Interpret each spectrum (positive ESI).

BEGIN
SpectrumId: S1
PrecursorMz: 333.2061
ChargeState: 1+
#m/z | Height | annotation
69.070 | 8 | C5H9+
83.086 | 9 | C6H11+
143.086 | 10 | C11H11+
164.190 | 7 | 
168.210 | 6 | 
173.096 | 8 | C12H13O+
185.132 | 16 | C14H17+
187.111 | 17 | C13H15O+
189.127 | 100 | C13H17O+
213.127 | 38 | C15H17O+
229.158 | 10 | 
231.138 | 37 | C15H19O2+
241.194 | 37 | 
243.174 | 49 | C17H23O+ (C3H6O3 lost)
259.132 | 19 | C16H19O3+ (C4H10O lost)
269.190 | 50 | C19H25O+ (CH2O2 + H2O lost)
287.200 | 64 | C19H27O2+ (CH2O2 lost)
300.916 | 6 | 
333.204 | 11 | precursor
END
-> C20H29O4+; most likely C20H28O4 as [M+H]+. No structure assigned. Eluted at 9.5 min.

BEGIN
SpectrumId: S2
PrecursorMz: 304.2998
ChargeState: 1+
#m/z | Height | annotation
57.070 | 10 | C4H9+
65.913 | 4 | 
71.086 | 6 | C5H11+
80.050 | 43 | C5H6N+
90.969 | 2 | 
90.977 | 10 | 
114.010 | 3 | 
194.800 | 3 | 
219.800 | 6 | 
304.299 | 100 | precursor
END
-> Cetylpyridinium, CCCCCCCCCCCCCCCC[n+]1ccccc1 or a close isomer (C21H38N, [M]+). Likely class: Pyridines and derivatives. Eluted at 10.3 min.
Structure candidates for C21H38N [M]+, most likely first: 0.91 Cetylpyridinium, CCCCCCCCCCCCCCCC[n+]1ccccc1; 0.09 none of these

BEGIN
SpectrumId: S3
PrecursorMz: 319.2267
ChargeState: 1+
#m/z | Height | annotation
57.070 | 3 | 
67.055 | 4 | 
69.071 | 12 | 
81.070 | 10 | C6H9+
83.086 | 5 | C6H11+
93.070 | 4 | C7H9+
95.086 | 12 | C7H11+
105.070 | 3 | 
107.085 | 6 | C8H11+
109.101 | 17 | C8H13+
119.085 | 4 | C9H11+
123.117 | 5 | C9H15+
137.132 | 6 | C10H17+
139.075 | 8 | C8H11O2+
147.117 | 16 | C11H15+
149.096 | 17 | C10H13O+
151.111 | 6 | C10H15O+
159.117 | 4 | C12H15+
163.112 | 6 | C11H15O+
163.148 | 6 | C12H19+
165.127 | 31 | C11H17O+
171.117 | 5 | 
173.132 | 3 | 
191.143 | 19 | C13H19O+
193.122 | 2 | 
195.100 | 3 | 
199.148 | 7 | C15H19+
203.143 | 5 | C14H19O+
217.122 | 3 | 
217.159 | 15 | C15H21O+
229.195 | 3 | C17H25+ (C3H6O3 lost)
245.226 | 5 | C18H29+ (C2H2O3 lost)
255.210 | 41 | C19H27+ (CH2O2 + H2O lost)
273.221 | 21 | C19H29O+ (CH2O2 lost)
301.216 | 10 | C20H29O2+ (H2O lost)
319.226 | 100 | precursor
END
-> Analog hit: 7-hydroxy-1,4a-dimethyl-9-oxo-7-propan-2-yl-2,3,4,4b,5,6,10,10a-octahydrophenanthrene-1-carboxylic acid | CC(C)C1(O)C=C2C(=O)CC3C(C)(C(=O)O)CCCC3(C)C2CC1 | [M+H-H2O]+ | delta +2.0157 | +H2. That gives C20H31O3+. Treat the relationship as a lead only. Eluted at 10.0 min.

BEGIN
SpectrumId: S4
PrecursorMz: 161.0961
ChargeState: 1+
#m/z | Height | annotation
91.055 | 10 | C7H7+ (C4H6O lost)
105.070 | 30 | C8H9+ (C3H4O lost)
119.086 | 8 | C9H11+ (C2H2O lost)
119.957 | 7 | 
133.065 | 20 | C9H9O+ (C2H4 lost)
133.101 | 28 | C10H13+ (CO lost)
161.096 | 100 | precursor
END
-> Composition C11H13O+; not identified further. Eluted at 10.0 min.

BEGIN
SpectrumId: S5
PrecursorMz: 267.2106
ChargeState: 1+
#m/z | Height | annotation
69.070 | 6 | C5H9+
95.086 | 13 | C7H11+
131.085 | 6 | C10H11+
155.085 | 9 | C12H11+
169.101 | 72 | C13H13+ (C7H14 lost)
171.116 | 7 | 
173.133 | 6 | C13H17+ (C7H10 lost)
183.117 | 15 | C14H15+ (C6H12 lost)
185.133 | 12 | C14H17+ (C6H10 lost)
187.148 | 5 | C14H19+ (C6H8 lost)
197.132 | 20 | C15H17+ (C5H10 lost)
211.148 | 100 | C16H19+ (C4H8 lost)
225.163 | 44 | C17H21+ (C3H6 lost)
231.042 | 4 | 
249.052 | 11 | 
267.210 | 37 | precursor
END
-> Composition C20H27+; not identified further. Eluted at 9.5 min.

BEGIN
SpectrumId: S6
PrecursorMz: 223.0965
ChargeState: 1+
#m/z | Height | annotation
55.019 | 4 | C3H3O+
57.070 | 10 | C4H9+
149.023 | 100 | C8H5O3+ (C4H10O lost)
187.051 | 5 | 
205.063 | 15 | 
END
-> C12H15O4+; most likely C12H14O4 as [M+H]+. No structure assigned. Likely class: Benzene and substituted derivatives. Eluted at 10.2 min.
Structure candidates for C12H14O4 [M+H]+, most likely first: 0.38 Diethyl phthalate, CCOC(=O)c1ccccc1C(=O)OCC; 0.14 Monobutyl phthalate, CCCCOC(=O)c1ccccc1C(=O)O; 0.48 none of these

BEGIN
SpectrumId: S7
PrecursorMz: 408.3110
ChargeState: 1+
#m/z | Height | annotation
57.070 | 13 | C4H9+
74.097 | 100 | C4H12N+
310.052 | 4 | 
346.801 | 4 | 
408.306 | 5 | precursor
END
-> Composition C24H42NO4+; not identified further. Eluted at 9.6 min.
Structure candidates for C24H38O4 [M+NH4]+, most likely first: 0.16 Diisooctyl phthalate, CC(C)CCCCCOC(=O)c1ccccc1C(=O)OCCCCCC(C)C; 0.03 Bis(2-ethylhexyl) terephthalate, CCCCC(CC)COC(=O)c1ccc(C(=O)OCC(CC)CCCC)cc1; 0.81 none of these

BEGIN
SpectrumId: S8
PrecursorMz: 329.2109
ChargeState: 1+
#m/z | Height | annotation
95.086 | 5 | C7H11+
107.086 | 40 | C8H11+
147.081 | 4 | C10H11O+
147.117 | 6 | C11H15+
149.096 | 6 | C10H13O+
163.075 | 100 | C10H11O2+
163.111 | 16 | C11H15O+
165.127 | 16 | C11H17O+
187.112 | 24 | C13H15O+
199.113 | 4 | C14H15O+
201.127 | 22 | C14H17O+
213.127 | 9 | C15H17O+
227.143 | 4 | C16H19O+
241.159 | 6 | C17H21O+ (C4H8O2 lost)
253.158 | 10 | C18H21O+ (C3H8O2 lost)
283.205 | 33 | 
311.199 | 7 | 
329.210 | 26 | precursor
END
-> Composition C21H29O3+; not identified further. Eluted at 9.7 min.

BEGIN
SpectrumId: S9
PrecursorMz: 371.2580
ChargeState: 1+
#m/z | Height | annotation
133.101 | 100 | C10H13+
151.111 | 6 | C10H15O+
153.091 | 16 | C9H13O2+
173.133 | 13 | C13H17+
175.111 | 15 | C12H15O+
175.148 | 24 | C13H19+
229.122 | 11 | C15H17O2+
241.158 | 30 | C17H21O+
283.206 | 5 | C20H27O+ (C4H8O2 lost)
329.211 | 63 | C21H29O3+ (C3H6 lost)
371.256 | 15 | precursor
END
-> Composition C24H35O3+; not identified further. Eluted at 10.5 min.

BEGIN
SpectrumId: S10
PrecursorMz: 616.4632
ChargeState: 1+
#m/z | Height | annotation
57.070 | 20 | C4H9+
71.086 | 26 | C5H11+
73.065 | 8 | C4H9O+
85.102 | 24 | C6H13+
87.044 | 6 | C4H7O2+
89.060 | 100 | C4H9O2+
117.091 | 9 | C6H13O2+
133.086 | 25 | C6H13O3+
141.163 | 6 | C10H21+
273.777 | 4 | 
END
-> C30H66NO11+; most likely C30H62O11 as [M+NH4]+. No structure assigned. Likely class: Organooxygen compounds. Eluted at 9.9 min.
Structure candidates for C30H62O11 [M+NH4]+, most likely first: 0.46 CCCCCCCCCCOCCOCCOCCOCCOCCOCCOCCOCCOCCOCCO; 0.54 none of these

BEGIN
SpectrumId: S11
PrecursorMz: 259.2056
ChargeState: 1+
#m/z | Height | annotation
97.065 | 8 | C6H9O+
133.101 | 12 | C10H13+
147.117 | 7 | C11H15+
157.101 | 22 | C12H13+
159.117 | 5 | C12H15+
161.096 | 5 | C11H13O+ (C7H14 lost)
170.109 | 4 | 
171.117 | 27 | C13H15+ (C5H12O lost)
173.132 | 8 | C13H17+ (C5H10O lost)
175.111 | 10 | C12H15O+ (C6H12 lost)
184.125 | 11 | C14H16+•
199.148 | 28 | C15H19+ (C3H8O lost)
217.159 | 100 | C15H21O+ (C3H6 lost)
218.279 | 10 | 
259.206 | 12 | precursor
END
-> Composition C18H27O+; not identified further. Eluted at 10.5 min.

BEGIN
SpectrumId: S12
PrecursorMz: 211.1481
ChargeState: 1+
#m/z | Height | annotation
109.102 | 2 | C8H13+
123.080 | 10 | 
125.097 | 2 | 
141.070 | 3 | C11H9+ (C5H10 lost)
153.091 | 7 | 
154.079 | 2 | 
169.101 | 6 | C13H13+ (C3H6 lost)
174.116 | 2 | 
181.102 | 2 | C14H13+ (C2H6 lost)
196.125 | 16 | C15H16+•
211.149 | 100 | precursor
END
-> Composition C16H19+; not identified further. Possibly formed in the source. Eluted at 9.5 min.

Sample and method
Instrument: Q Exactive HF
Study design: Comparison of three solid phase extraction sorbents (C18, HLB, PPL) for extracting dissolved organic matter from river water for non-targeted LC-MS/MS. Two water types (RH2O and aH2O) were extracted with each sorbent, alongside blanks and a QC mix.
Run type: blank
Dataset: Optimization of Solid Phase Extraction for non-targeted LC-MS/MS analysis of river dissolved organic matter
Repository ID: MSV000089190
